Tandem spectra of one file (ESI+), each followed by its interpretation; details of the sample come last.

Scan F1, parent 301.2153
strong (>30%): 217.1218 [C14H17O2+ loss of C6H12] 301.2157 [C20H29O2+ precursor]
medium (5-30%): 188.0827 189.0907 [C12H13O2+ loss of C8H16]
weak (<5%): 216.1141
Assignment: Ion formula C20H29O2+; adduct and structure open. Estimated probability 1.00. RT 19.2 min.

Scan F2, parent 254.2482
strong (>30%): 254.2475 [C16H32NO+ precursor]
medium (5-30%): 95.0856 [C7H11+ loss of C9H21NO] 97.1012 [C7H13+ loss of C9H19NO] 100.1121 [C6H14N+ loss of C10H18O] 109.1012 [C8H13+ loss of C8H19NO] 114.0913 [C6H12NO+ loss of C10H20] 121.1012 [C9H13+ loss of C7H19NO] 128.1069 [C7H14NO+ loss of C9H18] 135.1167 [C10H15+ loss of C6H17NO] 149.1323 163.1482 195.1854 219.2105 [C16H27+ loss of H2O + NH3] 237.2211 [C16H29O+ loss of NH3]
Assignment: C16H32NO+; most likely C16H31NO as [M+H]+. No structure assigned. Estimated probability 0.90. RT 20.3 min.

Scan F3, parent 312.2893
strong (>30%): 253.2523 [C17H33O+ loss of C2H5NO]
medium (5-30%): 95.0856 [C7H11+] 97.1012 [C7H13+] 109.1012 [C8H13+] 123.1168 [C9H15+ loss of C10H23NO2] 135.0440 161.0959 281.2472 [C18H33O2+ loss of CH5N] 284.2946 [C18H38NO+ loss of CO]
weak (<5%): 162.0993 267.2682 [C18H35O+ loss of CH3NO] 294.2788 [C19H36NO+ loss of H2O]
Assignment: Ion formula C19H38NO2+; adduct and structure open. Estimated probability 0.99. RT 21.1 min.

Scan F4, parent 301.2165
strong (>30%): 217.1219 [C14H17O2+ loss of C6H12] 301.2156 [C20H29O2+ precursor]
medium (5-30%): 135.0802 [C9H11O+ loss of C11H18O] 216.1141
weak (<5%): 149.0595 [C9H9O2+ loss of C11H20] 153.1271 [C10H17O+ loss of C10H12O] 161.1321 [C12H17+ loss of C8H12O2] 189.0906 [C12H13O2+ loss of C8H16] 189.1272 [C13H17O+ loss of C7H12O] 203.1062 [C13H15O2+ loss of C7H14] 227.1424 [C16H19O+ loss of C4H10O] 231.1373 [C15H19O2+ loss of C5H10] 245.1531 [C16H21O2+ loss of C4H8] 283.2055 [C20H27O+ loss of H2O]
Assignment: C20H29O2+; most likely C20H28O2 as [M+H]+. No structure assigned. Estimated probability 0.93. RT 21.2 min.

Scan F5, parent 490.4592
strong (>30%): 490.4585 [C28H56N7+ precursor]
medium (5-30%): 140.1434 [C9H18N+] 351.3230 [C19H39N6+ loss of C9H17N] 377.3385 [C21H41N6+ loss of C7H15N] 378.3337 [C20H40N7+ loss of C8H16]
weak (<5%): 120.0575 121.0607 127.0725 239.1977 [C11H23N6+] 265.2132 [C13H25N6+] 266.2085 [C12H24N7+]
Assignment: C28H56N7+; most likely C28H55N7 as [M+H]+. No structure assigned. Estimated probability 0.97. RT 21.7 min.

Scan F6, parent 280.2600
strong (>30%): 245.2261 [C18H29+ loss of H2O + NH3] 263.2367 [C18H31O+ loss of NH3] 280.2632 [C18H34NO+ precursor]
medium (5-30%): 95.0856 [C7H11+ loss of C11H23NO] 109.1012 [C8H13+ loss of C10H21NO]
weak (<5%): 114.0913 [C6H12NO+ loss of C12H22] 123.1168 [C9H15+ loss of C9H19NO] 128.1069 [C7H14NO+ loss of C11H20] 135.1168 [C10H15+ loss of C8H19NO] 142.1225 [C8H16NO+ loss of C10H18] 149.1323 [C11H17+ loss of C7H17NO] 156.1382 [C9H18NO+ loss of C9H16] 163.1480 [C12H19+ loss of C6H15NO] 165.1636 [C12H21+ loss of C6H13NO]
Assignment: Ion formula C18H34NO+; adduct and structure open. Estimated probability 1.00. RT 21.9 min.

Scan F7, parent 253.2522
strong (>30%): 253.2524 [C17H33O+ precursor]
medium (5-30%): 95.0857 [C7H11+ loss of C10H22O] 97.1013 [C7H13+ loss of C10H20O] 109.1013 [C8H13+ loss of C9H20O] 123.1169 [C9H15+ loss of C8H18O]
weak (<5%): 111.1169 [C8H15+ loss of C9H18O] 137.1325 [C10H17+ loss of C7H16O] 151.1480 [C11H19+ loss of C6H14O] 211.2058 [C14H27O+ loss of C3H6] 235.2420 [C17H31+ loss of H2O]
Assignment: Ion formula C17H33O+; adduct and structure open. Estimated probability 1.00. RT 22.6 min.
Possible structures for C17H34O2 [M+H-H2O]+ (probability): 1-hydroxyheptadecan-4-one, CCCCCCCCCCCCCC(=O)CCCO (0.11); 2-hydroxyheptadecan-4-one, CCCCCCCCCCCCCC(=O)CC(C)O (0.09); 4-hydroxyheptadecan-6-one, CCCCCCCCCCCC(=O)CC(O)CCC (0.09); FA 17:0, CCCCCCCCCCCCCCCCC(=O)O (0.05); other (0.66)

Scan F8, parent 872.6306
strong (>30%): 309.2788 [C20H37O2+]
medium (5-30%): 133.0859 [C6H13O3+]
Assignment: C44H90NO15+; most likely C44H86O15 as [M+NH4]+. No structure assigned. Estimated probability 0.90. RT 23.3 min.
Possible structures for C44H86O15 [M+NH4]+ (probability): CCCCCCCCC=CCCCCCCCC(=O)OCCOCCOCCOCCOCCOCCOCCOCCOCCOCCOCCOCCOCCO (in silico) (0.20); other (0.80)

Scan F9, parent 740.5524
strong (>30%): 309.2790 [C20H37O2+]
medium (5-30%): 133.0860 [C6H13O3+]
Assignment: C38H78NO12+; most likely C38H74O12 as [M+NH4]+. No structure assigned. Estimated probability 0.96. RT 24.1 min.
Possible structures for C38H74O12 [M+NH4]+ (probability): CCCCCCCCC=CCCCCCCCC(=O)OCCOCCOCCOCCOCCOCCOCCOCCOCCOCCO (in silico) (0.22); other (0.78)

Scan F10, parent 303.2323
strong (>30%): 149.0596 [C9H9O2+ loss of C11H22] 191.1065 [C12H15O2+ loss of C8H16] 201.1272 [C14H17O+ loss of C6H14O] 303.2320 [C20H31O2+ precursor]
medium (5-30%): 121.0284 [C7H5O2+ loss of C13H26] 135.0804 [C9H11O+ loss of C11H20O] 149.0961 [C10H13O+ loss of C10H18O] 173.0959 [C12H13O+ loss of C8H18O] 175.1115 [C12H15O+ loss of C8H16O] 177.0908 [C11H13O2+ loss of C9H18] 217.1584 [C15H21O+ loss of C5H10O] 219.1377 [C14H19O2+ loss of C6H12] 233.1535 [C15H21O2+ loss of C5H10] 285.2211 [C20H29O+ loss of H2O]
Assignment: Ion formula C20H31O2+; adduct and structure open. Estimated probability 0.99. RT 24.2 min.

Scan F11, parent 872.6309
strong (>30%): 171.1378 [C10H19O2+] 227.2003 [C14H27O2+]
medium (5-30%): 309.2788 [C20H37O2+]
Assignment: C44H90NO15+; most likely C44H86O15 as [M+NH4]+. No structure assigned. Estimated probability 0.96. RT 24.5 min.
Possible structures for C44H86O15 [M+NH4]+ (probability): CCCCCCCCCCCC(=O)OCCOCCOCCOCCOCCOCCOCCOCCOCCOCCOCCOCCOC(=O)CCCCCCC (0.55); CCCCCCCCCCCC(=O)OCCOCCOCCOCCOCCOCCOCCOCCOCCOCCOCCOCCOC(=O)C(CC)CCCC (0.03); other (0.42)

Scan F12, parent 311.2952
strong (>30%): 311.2934 [C20H39O2+ precursor]
medium (5-30%): 95.0855 [C7H11+] 97.1012 [C7H13+] 109.1012 [C8H13+] 123.1168 [C9H15+ loss of C11H24O2] 268.2997
weak (<5%): 111.1167 [C8H15+] 121.1012 [C9H13+ loss of C11H26O2] 125.0960 [C8H13O+ loss of C12H26O] 135.1168 [C10H15+ loss of C10H24O2] 149.1324 [C11H17+ loss of C9H22O2] 228.2315 269.3027 293.2838 [C20H37O+ loss of H2O]
Assignment: Best ion formula, uncertain: C20H39O2+. Estimated probability 0.87. RT 27.4 min.

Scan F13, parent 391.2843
strong (>30%): 109.1011 [C8H13+] 123.1167 [C9H15+] 149.0231 [C8H5O3+]
medium (5-30%): 95.0854 [C7H11+] 97.1010 [C7H13+] 111.1167 [C8H15+] 121.1011 [C9H13+] 123.0805 [C8H11O+] 135.1165 [C10H15+] 137.0961 [C9H13O+] 137.1320 [C10H17+] 149.0593 [C9H9O2+] 149.1322 [C11H17+] 333.3150
Assignment: C24H39O4+; most likely C24H38O4 as [M+H]+. No structure assigned. Estimated probability 0.94. RT 28.7 min.

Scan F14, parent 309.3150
strong (>30%): 95.0856 [C7H11+] 109.1012 [C8H13+] 123.1168 [C9H15+ loss of C12H26O] 309.3148 [C21H41O+ precursor]
medium (5-30%): 97.1012 [C7H13+] 111.0805 [C7H11O+ loss of C14H30] 111.1168 [C8H15+ loss of C13H26O] 125.0961 [C8H13O+ loss of C13H28] 137.1324 [C10H17+ loss of C11H24O] 141.0910 151.1480 [C11H19+ loss of C10H22O] 155.1065 165.1636 [C12H21+ loss of C9H20O] 291.2679
Assignment: Ion formula C21H41O+; adduct and structure open. Estimated probability 1.00. RT 29.3 min.

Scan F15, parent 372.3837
strong (>30%): 296.3308 [C20H42N+ loss of C3H8O2] 372.3832 [C23H50NO2+ precursor]
medium (5-30%): 102.0913 [C5H12NO+] 300.3257 [C19H42NO+ loss of C4H8O]
weak (<5%): 336.3615 [C23H46N+ loss of 2 H2O] 354.3721 [C23H48NO+ loss of H2O]
Assignment: C23H50NO2+; most likely C23H49NO2 as [M+H]+. No structure assigned. Estimated probability 0.72. RT 30.1 min.

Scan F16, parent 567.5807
strong (>30%): 284.2948 [C18H38NO+] 311.2945 [C20H39O2+] 312.2978
Assignment: Ion formula C36H75N2O2+; adduct and structure open. Estimated probability 0.94. RT 30.7 min.

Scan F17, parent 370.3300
strong (>30%): 95.0856 [C7H11+] 97.1012 [C7H13+] 109.1012 [C8H13+] 111.1168 [C8H15+] 123.1168 [C9H15+] 328.3207 [C20H42NO2+ loss of C2H2O] 334.3102 [C22H40NO+ loss of 2 H2O] 352.3222 [C22H42NO2+ loss of H2O] 370.3331 [C22H44NO3+ precursor]
medium (5-30%): 113.0961 [C7H13O+] 127.1116 [C8H15O+] 137.1324 [C10H17+] 305.3200 340.3571
Assignment: C22H44NO3+; most likely C22H43NO3 as [M+H]+. No structure assigned. Estimated probability 0.95. RT 33.3 min.

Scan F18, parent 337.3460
strong (>30%): 95.0856 [C7H11+] 97.1012 [C7H13+] 109.1012 [C8H13+] 111.1168 [C8H15+] 123.1168 [C9H15+] 137.1323 [C10H17+] 151.1481 [C11H19+ loss of C12H26O] 319.2995 337.3480 [C23H45O+ precursor]
medium (5-30%): 99.0805 [C6H11O+] 121.1007 [C9H13+] 127.1113 [C8H15O+] 135.1167 [C10H15+] 165.1631 [C12H21+ loss of C11H24O]
Assignment: C23H45O+; most likely C23H44O as [M+H]+. No structure assigned. Estimated probability 0.95. RT 34.4 min.
Possible structures for C23H44O [M+H]+ (probability): tricos-14-en-6-one, CCCCCCCCC=CCCCCCCCC(=O)CCCCC (0.09); tricos-14-en-2-one, CCCCCCCCC=CCCCCCCCCCCCC(C)=O (0.04); other (0.87)

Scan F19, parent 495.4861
strong (>30%): 477.4771 [C31H61N2O+ loss of H2O]
medium (5-30%): 180.1745 [C12H22N+] 208.1692 [C13H22NO+] 210.1848 [C13H24NO+] 268.2994 [C18H38N+] 270.3149 [C18H40N+] 308.3307 [C21H42N+ loss of C10H21NO2] 327.0776 383.1399 434.4714 [C30H60N+ loss of CH3NO2] 460.4502 [C31H58NO+ loss of H2O + NH3] 478.4612 [C31H60NO2+ loss of NH3] 495.4883 [C31H63N2O2+ precursor]
weak (<5%): 239.2113 [C14H27N2O+]
Assignment: C31H63N2O2+; most likely C31H62N2O2 as [M+H]+. No structure assigned. Estimated probability 0.90. RT 35.4 min.

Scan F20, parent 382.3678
strong (>30%): 322.3467 [C22H44N+ loss of C2H4O2] 323.3307 [C22H43O+ loss of C2H5NO] 382.3705 [C24H48NO2+ precursor]
medium (5-30%): 282.3152 [C19H40N+ loss of C5H8O2] 340.3571 [C22H46NO+ loss of C2H2O] 352.3573 [C23H46NO+ loss of CH2O] 354.3719 [C23H48NO+ loss of CO] 364.3566 [C24H46NO+ loss of H2O]
Assignment: C24H48NO2+; most likely C24H47NO2 as [M+H]+. No structure assigned. Estimated probability 0.94. RT 35.9 min.

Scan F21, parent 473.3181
strong (>30%): 361.1924 [C21H30O3P+ loss of C8H16]
medium (5-30%): 305.1301 [C17H22O3P+ loss of C12H24] 417.2549 [C25H38O3P+ loss of C4H8]
Assignment: C29H46O3P+; most likely C29H45O3P as [M+H]+. No structure assigned. Estimated probability 0.92. RT 36.5 min.
Possible structures for C29H45O3P [M+H]+ (probability): CC(C)(C)c1ccc(OP(C)(=O)Oc2ccc(C(C)(C)C)cc2C(C)(C)C)c(C(C)(C)C)c1 (0.25); bis(2,4-ditert-butylphenyl) methyl phosphite, COP(Oc1ccc(C(C)(C)C)cc1C(C)(C)C)Oc1ccc(C(C)(C)C)cc1C(C)(C)C (0.14); Cc1cc(C(C)(C)C)c(OP(O)Oc2ccc(C(C)(C)C)cc2C(C)(C)C)c(C(C)(C)C)c1 (0.11); other (0.50)

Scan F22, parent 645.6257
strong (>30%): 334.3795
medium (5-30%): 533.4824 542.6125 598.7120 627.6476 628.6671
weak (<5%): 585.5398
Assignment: Unassigned. RT 38.9 min.

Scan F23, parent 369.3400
strong (>30%): 369.3361 [C23H45O3+ precursor]
medium (5-30%): 95.0856 [C7H11+] 97.1012 [C7H13+] 109.1012 [C8H13+] 123.1169 [C9H15+] 313.3098 [C20H41O2+ loss of C3H4O]
weak (<5%): 103.0754 [C5H11O2+] 110.1047 111.1169 [C8H15+] 125.1324 [C9H17+] 137.1324 [C10H17+] 295.2994 [C20H39O+ loss of C3H6O2] 324.3268 327.0779
Assignment: Ion formula C23H45O3+; adduct and structure open. Estimated probability 0.96. RT 39.0 min.

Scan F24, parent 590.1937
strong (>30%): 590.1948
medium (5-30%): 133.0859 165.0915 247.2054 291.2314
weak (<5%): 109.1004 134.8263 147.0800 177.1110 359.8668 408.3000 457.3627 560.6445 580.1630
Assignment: Unknown. RT 39.4 min.

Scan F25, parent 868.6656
strong (>30%): 227.2002 [C14H27O2+] 255.2314 [C16H31O2+]
Assignment: C46H94NO13+; most likely C46H90O13 as [M+NH4]+. No structure assigned. Estimated probability 0.93. RT 43.0 min.
Possible structures for C46H90O13 [M+NH4]+ (probability): CCCCCCCCCCCCCC(=O)OCCOCCOCCOCCOCCOCCOCCOCCOCCOCCOC(=O)CCCCCCCCCCC (in silico) (0.22); other (0.78)

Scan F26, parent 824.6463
strong (>30%): 227.2002 [C14H27O2+] 255.2314 [C16H31O2+]
weak (<5%): 184.0731
Assignment: C44H90NO12+; most likely C44H86O12 as [M+NH4]+. No structure assigned. Class: Glycerolipids. Estimated probability 0.97. RT 44.5 min.
Possible structures for C44H86O12 [M+NH4]+ (probability): CCCCCCCCCCCCCC(=O)OCCOCCOCCOCCOCCOCCOCCOCCOCCOC(=O)CCCCCCCCCCC (in silico) (0.23); other (0.77)

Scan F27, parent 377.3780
strong (>30%): 377.3781 [C26H49O+ precursor]
medium (5-30%): 95.0855 [C7H11+] 97.0648 [C6H9O+] 97.1012 [C7H13+] 109.1011 [C8H13+] 111.1168 [C8H15+] 121.1011 [C9H13+] 123.1167 [C9H15+] 125.0959 [C8H13O+] 137.1323 [C10H17+] 149.1322 [C11H17+] 167.1428 [C11H19O+] 191.1790 [C14H23+ loss of C12H26O] 359.3674 [C26H47+ loss of H2O]
Assignment: Best ion formula, uncertain: C26H49O+. Estimated probability 0.81. RT 46.9 min.

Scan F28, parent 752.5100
strong (>30%): 146.9816 [C2H5NaO4P+] 547.4716 569.4533 693.4452 [C37H67NaO8P+ loss of C3H9N] 752.5187 [C40H76NNaO8P+ precursor]
medium (5-30%): 184.0730
Assignment: C40H76NNaO8P+; most likely C40H76NO8P as [M+Na]+. No structure assigned. Estimated probability 0.96. RT 49.0 min.

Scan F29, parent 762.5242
strong (>30%): 184.0732 [C5H15NO4P+]
medium (5-30%): 185.0766 577.5182 [C37H69O4+ loss of C3H8NO6P] 621.4860 [C34H70O7P+ loss of C6H7NO3]
weak (<5%): 95.0855 [C7H11+]
Assignment: C40H77NO10P+; most likely C40H76NO10P as [M+H]+. No structure assigned. Estimated probability 0.98. RT 49.8 min.

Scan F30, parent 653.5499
strong (>30%): 91.0543 [C7H7+] 93.0699 [C7H9+] 95.0856 [C7H11+] 105.0699 [C8H9+] 109.1012 [C8H13+] 117.0699 [C9H9+] 119.0855 [C9H11+] 131.0855 [C10H11+] 133.1011 [C10H13+] 145.1010 [C11H13+]
medium (5-30%): 97.1012 [C7H13+] 107.0855 [C8H11+] 121.1011 [C9H13+] 159.1167 [C12H15+]
Assignment: Ion formula C43H73O4+; adduct and structure open. Estimated probability 0.98. RT 50.6 min.

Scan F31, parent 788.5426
strong (>30%): 184.0730 603.5338 [C39H71O4+ loss of C3H8NO6P]
medium (5-30%): 647.5023 [C36H72O7P+ loss of C6H7NO3]
weak (<5%): 95.0855 [C7H11+]
Assignment: Fragments are those of a phosphatidylserine. Mass fits PS 36:2, C42H78NO10P, as [M+H]+. Only the total of carbons and double bonds is known. RT 50.9 min.

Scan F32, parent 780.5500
strong (>30%): 146.9818 [C2H5NaO4P+] 184.0733 597.4854 721.4775 [C39H71NaO8P+ loss of C3H9N] 780.5510 [C42H80NNaO8P+ precursor]
medium (5-30%): 575.5029
Assignment: Ion formula C42H80NNaO8P+; adduct and structure open. Estimated probability 0.99. RT 52.9 min.

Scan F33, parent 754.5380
strong (>30%): 95.0855 [C7H11+] 119.0855 [C9H11+] 146.9816 184.0731 [C5H15NO4P+] 327.2889 [C20H39O3+] 613.5183 [C40H69O4+ loss of C2H8NO4P]
medium (5-30%): 91.0542 [C7H7+] 93.0699 [C7H9+] 105.0698 [C8H9+] 109.1011 [C8H13+] 123.1168 [C9H15+] 133.1011 [C10H13+] 203.1790 [C15H23+] 571.5250
Assignment: Ion formula C42H77NO8P+; adduct and structure open. Estimated probability 1.00. RT 55.3 min.

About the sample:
Species: Homo sapiens
MS platform: LTQ Orbitrap Velos
Material: primary lung fibroblasts
Treatment: icMERS-CoV infection
Method: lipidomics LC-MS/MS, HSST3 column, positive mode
Time: 12 h
Dataset: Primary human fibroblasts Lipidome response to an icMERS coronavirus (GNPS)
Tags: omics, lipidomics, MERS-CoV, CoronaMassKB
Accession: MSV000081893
